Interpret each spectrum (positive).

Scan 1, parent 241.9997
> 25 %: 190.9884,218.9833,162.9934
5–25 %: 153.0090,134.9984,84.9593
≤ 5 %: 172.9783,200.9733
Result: No annotation. RT 1.5 min.

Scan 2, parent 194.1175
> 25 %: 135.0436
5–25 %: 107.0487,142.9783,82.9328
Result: The ion is C11H16NO2+. Estimated probability 0.99. RT 1.1 min.
Peaks:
- 107.0487 C7H7O+
- 135.0436 C8H7O2+

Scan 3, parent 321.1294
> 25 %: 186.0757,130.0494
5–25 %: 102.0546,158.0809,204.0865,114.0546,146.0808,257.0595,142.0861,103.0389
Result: Ion C12H21N2O8+, likely [M+H]+ of C12H20N2O8; structure open. Class: Carboxylic acids and derivatives. Estimated probability 0.97. RT 2.0 min.
Candidates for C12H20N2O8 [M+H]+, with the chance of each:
- 3-epi-3-hydroxy-2'-deoxymugineic acid, O=C(O)C(O)CCNC(CCN1CC(O)C1C(=O)O)C(=O)O: 0.14
- other: 0.86
Peaks:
- 102.0546 C4H8NO2+
- 103.0389 C4H7O3+
- 114.0546 C5H8NO2+
- 130.0494 C5H8NO3+
- 142.0861 C7H12NO2+
- 146.0808 C6H12NO3+
- 158.0809 C7H12NO3+
- 186.0757 C8H12NO4+
- 204.0865 C8H14NO5+

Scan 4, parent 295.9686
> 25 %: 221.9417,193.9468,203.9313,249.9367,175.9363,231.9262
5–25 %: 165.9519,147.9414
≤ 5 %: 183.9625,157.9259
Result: Unassigned. RT 1.5 min.

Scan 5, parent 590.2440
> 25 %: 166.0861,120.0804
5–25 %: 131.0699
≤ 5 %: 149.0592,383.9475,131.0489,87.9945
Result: The ion is C26H40NO14+. Class: Carboxylic acids and derivatives. Estimated probability 0.99. RT 2.0 min.
Peaks:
- 120.0804 C8H10N+
- 131.0699 C6H11O3+
- 149.0592 C9H9O2+
- 166.0861 C9H12NO2+

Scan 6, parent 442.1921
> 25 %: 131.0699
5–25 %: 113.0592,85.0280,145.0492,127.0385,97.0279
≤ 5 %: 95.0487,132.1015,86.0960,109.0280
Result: Ion C17H32NO12+, likely [M+NH4]+ of C17H28O12; structure open. Estimated probability 0.99. RT 1.9 min.
Peaks:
- 85.0280 C4H5O2+
- 97.0279 C5H5O2+
- 113.0592 C6H9O2+
- 127.0385 C6H7O3+
- 131.0699 C6H11O3+
- 145.0492 C6H9O4+

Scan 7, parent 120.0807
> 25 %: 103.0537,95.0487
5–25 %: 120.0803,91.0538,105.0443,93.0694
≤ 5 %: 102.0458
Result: The ion is C8H10N+. Estimated probability 1.00. RT 2.0 min.
Peaks:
- 91.0538 C7H7+
- 93.0694 C7H9+
- 103.0537 C8H7+
- 120.0803 C8H10N+ (precursor)

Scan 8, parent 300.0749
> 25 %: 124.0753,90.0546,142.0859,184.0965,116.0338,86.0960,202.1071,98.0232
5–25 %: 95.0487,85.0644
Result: Ion C9H18NO8S+, likely [M+H]+ of C9H17NO8S; structure open. Class: Carboxylic acids and derivatives. Estimated probability 0.99. RT 1.9 min.
Candidates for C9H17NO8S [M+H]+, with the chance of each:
- CC(C)(COS(=O)(=O)O)C(O)C(=O)NCCC(=O)O (in silico): 0.14
- CC(C)(CO)C(OS(=O)(=O)O)C(=O)NCCC(=O)O (in silico): 0.04
- CC(C)(CO)C(O)C(=O)NCCC(=O)OS(=O)(=O)O: 0.03
- other: 0.79
Peaks:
- 85.0644 C5H9O+
- 86.0960 C5H12N+
- 90.0546 C3H8NO2+
- 95.0487 C6H7O+
- 98.0232 C4H4NO2+
- 116.0338 C4H6NO3+
- 124.0753 C7H10NO+
- 142.0859 C7H12NO2+
- 202.1071 C9H16NO4+

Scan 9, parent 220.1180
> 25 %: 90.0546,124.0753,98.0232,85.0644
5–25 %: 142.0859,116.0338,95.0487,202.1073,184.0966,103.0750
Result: Ion C9H18NO5+, likely [M+H]+ of C9H17NO5; structure open. Estimated probability 0.96. RT 1.9 min.
Candidates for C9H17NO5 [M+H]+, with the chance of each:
- pantothenic acid, CC(C)(CO)C(O)C(=O)NCCC(=O)O: 0.42
- other: 0.58
Peaks:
- 85.0644 C5H9O+
- 90.0546 C3H8NO2+
- 95.0487 C6H7O+
- 98.0232 C4H4NO2+
- 103.0750 C5H11O2+
- 116.0338 C4H6NO3+
- 124.0753 C7H10NO+
- 142.0859 C7H12NO2+
- 184.0966 C9H14NO3+
- 202.1073 C9H16NO4+

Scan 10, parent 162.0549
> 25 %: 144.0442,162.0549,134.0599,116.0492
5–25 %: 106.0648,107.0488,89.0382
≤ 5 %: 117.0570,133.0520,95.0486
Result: The ion is C9H8NO2+. Class: Quinolines and derivatives. Estimated probability 1.00. RT 2.0 min.
Peaks:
- 89.0382 C7H5+
- 106.0648 C7H8N+
- 107.0488 C7H7O+
- 116.0492 C8H6N+
- 134.0599 C8H8NO+
- 144.0442 C9H6NO+
- 162.0549 C9H8NO2+ (precursor)

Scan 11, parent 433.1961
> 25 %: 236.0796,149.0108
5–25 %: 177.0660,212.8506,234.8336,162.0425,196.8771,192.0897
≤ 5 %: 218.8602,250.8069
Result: Unassigned. RT 1.6 min.

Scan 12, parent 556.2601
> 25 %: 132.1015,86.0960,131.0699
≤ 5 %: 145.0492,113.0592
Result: Ion formula probably C23H42NO14+. Estimated probability 0.81. RT 1.9 min.
Peaks:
- 86.0960 C5H12N+
- 131.0699 C6H11O3+
- 132.1015 C6H14NO2+

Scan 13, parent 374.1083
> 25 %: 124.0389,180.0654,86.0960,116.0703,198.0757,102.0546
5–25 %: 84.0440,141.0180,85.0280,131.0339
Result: The ion is C15H20NO10+. Class: Organooxygen compounds. Estimated probability 0.99. RT 1.9 min.
Peaks:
- 84.0440 C4H6NO+
- 85.0280 C4H5O2+
- 86.0960 C5H12N+
- 102.0546 C4H8NO2+
- 116.0703 C5H10NO2+
- 124.0389 C6H6NO2+
- 131.0339 C5H7O4+
- 141.0180 C6H5O4+
- 180.0654 C9H10NO3+
- 198.0757 C9H12NO4+

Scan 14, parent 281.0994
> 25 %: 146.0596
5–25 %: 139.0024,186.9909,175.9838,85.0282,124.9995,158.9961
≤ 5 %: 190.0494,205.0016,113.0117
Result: No confident match or formula. RT 2.0 min.

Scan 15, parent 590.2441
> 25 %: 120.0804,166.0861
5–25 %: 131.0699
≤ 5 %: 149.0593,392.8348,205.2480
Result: Ion C26H40NO14+, likely [M+H]+ of C26H39NO14; structure open. Class: Carboxylic acids and derivatives. Estimated probability 0.96. RT 2.1 min.
Peaks:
- 120.0804 C8H10N+
- 131.0699 C6H11O3+
- 149.0593 C9H9O2+
- 166.0861 C9H12NO2+

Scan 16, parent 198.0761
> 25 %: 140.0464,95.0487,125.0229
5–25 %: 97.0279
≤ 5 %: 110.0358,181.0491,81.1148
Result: The ion is C9H12NO4+. Class: Phenols. Possibly formed in the source. Estimated probability 1.00. RT 2.0 min.
Peaks:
- 95.0487 C6H7O+
- 97.0279 C5H5O2+
- 125.0229 C6H5O3+
- 140.0464 C7H8O3+•
- 181.0491 C9H9O4+

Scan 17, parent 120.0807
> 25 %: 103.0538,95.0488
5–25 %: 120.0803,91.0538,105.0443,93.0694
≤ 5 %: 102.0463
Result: The ion is C8H10N+. Estimated probability 1.00. RT 1.9 min.
Peaks:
- 91.0538 C7H7+
- 93.0694 C7H9+
- 103.0538 C8H7+
- 120.0803 C8H10N+ (precursor)

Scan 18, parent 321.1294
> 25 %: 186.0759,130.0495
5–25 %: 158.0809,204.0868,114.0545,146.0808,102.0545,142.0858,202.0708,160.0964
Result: Ion C12H21N2O8+, likely [M+H]+ of C12H20N2O8; structure open. Class: Carboxylic acids and derivatives. Estimated probability 0.98. RT 2.0 min.
Candidates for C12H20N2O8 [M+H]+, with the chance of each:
- 3-epi-3-hydroxy-2'-deoxymugineic acid, O=C(O)C(O)CCNC(CCN1CC(O)C1C(=O)O)C(=O)O: 0.15
- other: 0.85
Peaks:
- 102.0545 C4H8NO2+
- 114.0545 C5H8NO2+
- 130.0495 C5H8NO3+
- 142.0858 C7H12NO2+
- 146.0808 C6H12NO3+
- 158.0809 C7H12NO3+
- 160.0964 C7H14NO3+
- 186.0759 C8H12NO4+
- 202.0708 C8H12NO5+
- 204.0868 C8H14NO5+

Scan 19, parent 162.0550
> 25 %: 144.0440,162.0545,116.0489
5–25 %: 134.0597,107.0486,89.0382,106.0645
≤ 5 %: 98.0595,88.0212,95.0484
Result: The ion is C9H8NO2+. Estimated probability 1.00. RT 2.1 min.
Peaks:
- 89.0382 C7H5+
- 106.0645 C7H8N+
- 107.0486 C7H7O+
- 116.0489 C8H6N+
- 134.0597 C8H8NO+
- 144.0440 C9H6NO+
- 162.0545 C9H8NO2+ (precursor)

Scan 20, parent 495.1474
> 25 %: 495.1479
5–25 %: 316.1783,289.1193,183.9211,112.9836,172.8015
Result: Not annotated. RT 2.1 min.

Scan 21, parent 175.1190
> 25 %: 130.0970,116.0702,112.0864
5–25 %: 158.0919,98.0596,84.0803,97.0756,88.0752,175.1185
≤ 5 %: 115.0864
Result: [M+H]+ of C6H14N4O2: Arginine, NC(N)=NCCCC(N)C(=O)O. Class: Carboxylic acids and derivatives. Estimated probability 0.91. RT 1.6 min.
Candidates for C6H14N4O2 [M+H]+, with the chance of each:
- Arginine, NC(N)=NCCCC(N)C(=O)O: 0.91
- other: 0.09
Peaks:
- 84.0803 C5H10N+
- 88.0752 C4H10NO+
- 97.0756 C5H9N2+
- 98.0596 C5H8NO+
- 112.0864 C5H10N3+
- 116.0702 C5H10NO2+ (piece *CCCC(N)C(=O)O)
- 130.0970 C5H12N3O+
- 158.0919 C6H12N3O2+
- 175.1185 C6H15N4O2+ (precursor)

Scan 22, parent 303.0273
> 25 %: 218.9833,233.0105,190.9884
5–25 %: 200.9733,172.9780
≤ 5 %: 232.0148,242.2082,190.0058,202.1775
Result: No confident match or formula. RT 1.3 min.

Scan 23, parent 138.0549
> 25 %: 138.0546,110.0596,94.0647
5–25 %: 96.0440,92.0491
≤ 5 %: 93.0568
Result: The ion is C7H8NO2+. Class: Pyridines and derivatives. Estimated probability 1.00. RT 1.8 min.
Peaks:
- 92.0491 C6H6N+
- 94.0647 C6H8N+
- 96.0440 C5H6NO+
- 110.0596 C6H8NO+
- 138.0546 C7H8NO2+ (precursor)

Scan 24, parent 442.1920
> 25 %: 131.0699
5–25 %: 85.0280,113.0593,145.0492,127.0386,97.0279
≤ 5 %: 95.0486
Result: Ion C17H32NO12+, likely [M+NH4]+ of C17H28O12; structure open. Estimated probability 0.99. RT 2.1 min.
Peaks:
- 85.0280 C4H5O2+
- 97.0279 C5H5O2+
- 113.0593 C6H9O2+
- 127.0386 C6H7O3+
- 131.0699 C6H11O3+
- 145.0492 C6H9O4+

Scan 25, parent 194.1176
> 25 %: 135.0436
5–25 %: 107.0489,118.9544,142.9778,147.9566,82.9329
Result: The ion is C11H16NO2+. Estimated probability 0.99. RT 0.8 min.
Peaks:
- 107.0489 C7H7O+
- 135.0436 C8H7O2+

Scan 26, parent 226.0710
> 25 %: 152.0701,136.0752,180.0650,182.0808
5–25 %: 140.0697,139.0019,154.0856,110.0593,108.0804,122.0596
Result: Ion C10H12NO5+, likely [M+H]+ of C10H11NO5; structure open. Estimated probability 0.90. RT 2.1 min.
Peaks:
- 108.0804 C7H10N+
- 110.0593 C6H8NO+
- 122.0596 C7H8NO+
- 136.0752 C8H10NO+
- 140.0697 C7H10NO2+
- 152.0701 C8H10NO2+
- 154.0856 C8H12NO2+
- 180.0650 C9H10NO3+
- 182.0808 C9H12NO3+

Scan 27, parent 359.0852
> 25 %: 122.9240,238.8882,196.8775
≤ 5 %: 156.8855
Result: Unknown. RT 1.6 min.

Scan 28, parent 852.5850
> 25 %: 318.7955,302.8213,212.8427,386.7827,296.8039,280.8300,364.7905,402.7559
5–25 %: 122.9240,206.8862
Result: No confident match or formula. RT 1.6 min.

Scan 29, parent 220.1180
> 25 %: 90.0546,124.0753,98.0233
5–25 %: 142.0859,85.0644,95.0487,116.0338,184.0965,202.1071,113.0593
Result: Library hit: pantothenic acid; C9H17NO5; [M+H]+; CC(C)(CO)C(O)C(=O)NCCC(=O)O. Class: Organic oxygen compounds > Organooxygen compounds. RT 2.1 min.
Peaks:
- 85.0644 C5H9O+
- 90.0546 C3H8NO2+
- 95.0487 C6H7O+
- 98.0233 C4H4NO2+
- 116.0338 C4H6NO3+ (piece *C(=O)NCCC(=O)O)
- 124.0753 C7H10NO+
- 142.0859 C7H12NO2+
- 184.0965 C9H14NO3+
- 202.1071 C9H16NO4+

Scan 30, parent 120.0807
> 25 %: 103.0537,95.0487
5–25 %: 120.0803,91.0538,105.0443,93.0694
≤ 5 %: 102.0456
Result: The ion is C8H10N+. Estimated probability 1.00. RT 2.1 min.
Peaks:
- 91.0538 C7H7+
- 93.0694 C7H9+
- 103.0537 C8H7+
- 120.0803 C8H10N+ (precursor)

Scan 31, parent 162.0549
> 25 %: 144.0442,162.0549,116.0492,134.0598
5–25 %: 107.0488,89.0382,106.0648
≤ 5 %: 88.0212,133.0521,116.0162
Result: Ion C9H8NO2+, likely [M+H]+ of C9H7NO2; structure open. Estimated probability 0.95. RT 2.0 min.
Candidates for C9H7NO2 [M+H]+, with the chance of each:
- 2,4-Quinolinediol, Oc1cc(O)c2ccccc2n1: 0.10
- 2,8-Quinolinediol, O=c1ccc2cccc(O)c2[nH]1: 0.06
- quinoline-2,6-diol, Oc1ccc2nc(O)ccc2c1: 0.04
- 7-hydroxy-1H-quinolin-2-one, O=c1ccc2ccc(O)cc2[nH]1: 0.04
- other: 0.76
Peaks:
- 89.0382 C7H5+
- 106.0648 C7H8N+
- 107.0488 C7H7O+
- 116.0492 C8H6N+
- 134.0598 C8H8NO+
- 144.0442 C9H6NO+
- 162.0549 C9H8NO2+ (precursor)

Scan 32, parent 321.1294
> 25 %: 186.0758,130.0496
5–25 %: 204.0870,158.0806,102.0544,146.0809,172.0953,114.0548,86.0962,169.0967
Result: Ion C12H21N2O8+, likely [M+H]+ of C12H20N2O8; structure open. Class: Carboxylic acids and derivatives. Estimated probability 0.98. RT 1.9 min.
Candidates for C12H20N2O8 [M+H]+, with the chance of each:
- 3-epi-3-hydroxy-2'-deoxymugineic acid, O=C(O)C(O)CCNC(CCN1CC(O)C1C(=O)O)C(=O)O: 0.15
- other: 0.85
Peaks:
- 86.0962 C5H12N+
- 102.0544 C4H8NO2+
- 114.0548 C5H8NO2+
- 130.0496 C5H8NO3+
- 146.0809 C6H12NO3+
- 158.0806 C7H12NO3+
- 169.0967 C8H13N2O2+
- 186.0758 C8H12NO4+
- 204.0870 C8H14NO5+

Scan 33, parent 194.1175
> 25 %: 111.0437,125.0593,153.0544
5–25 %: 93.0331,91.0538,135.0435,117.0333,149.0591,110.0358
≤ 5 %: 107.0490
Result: The ion is C11H16NO2+. Estimated probability 0.99. RT 1.9 min.
Peaks:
- 91.0538 C7H7+
- 93.0331 C6H5O+
- 107.0490 C7H7O+
- 111.0437 C6H7O2+
- 117.0333 C8H5O+
- 125.0593 C7H9O2+
- 135.0435 C8H7O2+
- 149.0591 C9H9O2+

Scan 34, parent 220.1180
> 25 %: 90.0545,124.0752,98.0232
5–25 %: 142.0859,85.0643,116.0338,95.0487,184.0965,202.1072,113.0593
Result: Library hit: pantothenic acid; C9H17NO5; [M+H]+; CC(C)(CO)C(O)C(=O)NCCC(=O)O. Class: Organic oxygen compounds > Organooxygen compounds. RT 2.1 min.
Peaks:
- 85.0643 C5H9O+
- 90.0545 C3H8NO2+
- 95.0487 C6H7O+
- 98.0232 C4H4NO2+
- 116.0338 C4H6NO3+ (piece *C(=O)NCCC(=O)O)
- 124.0752 C7H10NO+
- 142.0859 C7H12NO2+
- 184.0965 C9H14NO3+
- 202.1072 C9H16NO4+

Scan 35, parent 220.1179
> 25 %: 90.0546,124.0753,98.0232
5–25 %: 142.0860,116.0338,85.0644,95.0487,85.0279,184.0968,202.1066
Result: [M+H]+ of C9H17NO5. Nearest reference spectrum pantothenic acid, CC(C)(CO)C(O)C(=O)NCCC(=O)O; the fit is partial, so an isomer is as likely. Compound class: Organic oxygen compounds > Organooxygen compounds. RT 1.9 min.
Peaks:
- 85.0644 C5H9O+
- 90.0546 C3H8NO2+
- 95.0487 C6H7O+
- 98.0232 C4H4NO2+
- 116.0338 C4H6NO3+
- 124.0753 C7H10NO+
- 142.0860 C7H12NO2+
- 184.0968 C9H14NO3+
- 202.1066 C9H16NO4+

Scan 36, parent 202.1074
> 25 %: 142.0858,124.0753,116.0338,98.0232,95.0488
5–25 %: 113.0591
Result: The ion is C9H16NO4+. Estimated probability 1.00. RT 2.1 min.
Peaks:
- 95.0488 C6H7O+
- 98.0232 C4H4NO2+
- 113.0591 C6H9O2+
- 116.0338 C4H6NO3+
- 124.0753 C7H10NO+
- 142.0858 C7H12NO2+

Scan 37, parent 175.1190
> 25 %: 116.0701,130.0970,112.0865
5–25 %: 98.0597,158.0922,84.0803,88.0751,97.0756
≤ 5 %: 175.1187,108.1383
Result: [M+H]+ of C6H14N4O2: Arginine, NC(N)=NCCCC(N)C(=O)O. Class: Carboxylic acids and derivatives. Estimated probability 0.91. RT 1.6 min.
Candidates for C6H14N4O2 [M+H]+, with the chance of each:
- Arginine, NC(N)=NCCCC(N)C(=O)O: 0.91
- other: 0.09
Peaks:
- 84.0803 C5H10N+
- 88.0751 C4H10NO+
- 97.0756 C5H9N2+
- 98.0597 C5H8NO+
- 112.0865 C5H10N3+
- 116.0701 C5H10NO2+ (piece *CCCC(N)C(=O)O)
- 130.0970 C5H12N3O+
- 158.0922 C6H12N3O2+
- 175.1187 C6H15N4O2+ (precursor)

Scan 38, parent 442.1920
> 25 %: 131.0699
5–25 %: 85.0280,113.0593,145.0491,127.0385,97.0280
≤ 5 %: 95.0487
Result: Ion C17H32NO12+, likely [M+NH4]+ of C17H28O12; structure open. Estimated probability 0.99. RT 2.0 min.
Peaks:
- 85.0280 C4H5O2+
- 97.0280 C5H5O2+
- 113.0593 C6H9O2+
- 127.0385 C6H7O3+
- 131.0699 C6H11O3+
- 145.0491 C6H9O4+

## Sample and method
Species: Sorghum bicolor
MS platform: Orbitrap Fusion
This injection: material: root; strain: accession PI29; method: HSS T3 reversed-phase LC, positive ESI, Orbitrap Fusion
Study: Sorghum Root Metabolomics
